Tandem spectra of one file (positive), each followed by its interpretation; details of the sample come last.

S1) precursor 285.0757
285.0728,1000[C16H13O5+ precursor]  270.0501,629  229.0840,227[C14H13O3+ (C2O2 lost)]  242.0576,221  225.0530,129[C14H9O3+ (C2H4O2 lost)]  271.0522,116  197.0570,102  169.0508,76[C8H9O4+]  254.1873,71  253.0502,60[C15H9O4+ (CH4O lost)]  139.0406,47  132.0600,46  211.0893,44  226.0712,44
Best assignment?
Likely formula C16H12O5 ([M+H]+, ion C16H13O5+). Estimated probability 0.90. Retention 232 s.

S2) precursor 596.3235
148.0045,1000[C2H7NNaO3S+]  524.2744,453  525.2834,248  542.2850,114  560.2990,90  526.2770,75  417.2739,65  150.0042,56[C3H4NO6+]  399.2670,56  578.3049,49  149.0097,48  272.0993,44  435.2837,42  399.2316,37
Annotation?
Likely formula C29H51NO8S ([M+Na]+, ion C29H51NNaO8S+). Likely class: Steroids and steroid derivatives. Estimated probability 0.94. Retention 239 s.

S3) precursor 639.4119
639.4101,1000[C33H60NaO10+ precursor]  301.1440,114[C18H21O4+]  596.2895,56  365.1479,49  315.1972,48[C20H27O3+]  199.0287,46  335.1232,42  184.0641,42  199.0849,38  339.2348,36[C16H35O7+]  287.1325,32[C10H23O9+]  310.2322,31  359.2153,31[C20H32NaO4+]  307.1379,30
Which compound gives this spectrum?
Nonoxynol-9, CCCCCCCCCc1ccc(OCCOCCOCCOCCOCCOCCOCCOCCOCCO)cc1 or a close isomer (C33H60O10, [M+Na]+). Likely class: Phenol ethers. This ion alone may not settle the call. Estimated probability 0.93. Retention 389 s.

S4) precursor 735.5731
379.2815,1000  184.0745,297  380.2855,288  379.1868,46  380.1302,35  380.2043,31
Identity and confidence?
Composition C42H80NaO8+; not identified further. Likely class: Glycerolipids. Estimated probability 0.95. Retention 436 s.

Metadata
Source given for the study: animalia
MS platform: maXis
Preparation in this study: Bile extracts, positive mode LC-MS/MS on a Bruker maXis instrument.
Material: bile
Method: positive mode LC-MS/MS, maXis
Dataset: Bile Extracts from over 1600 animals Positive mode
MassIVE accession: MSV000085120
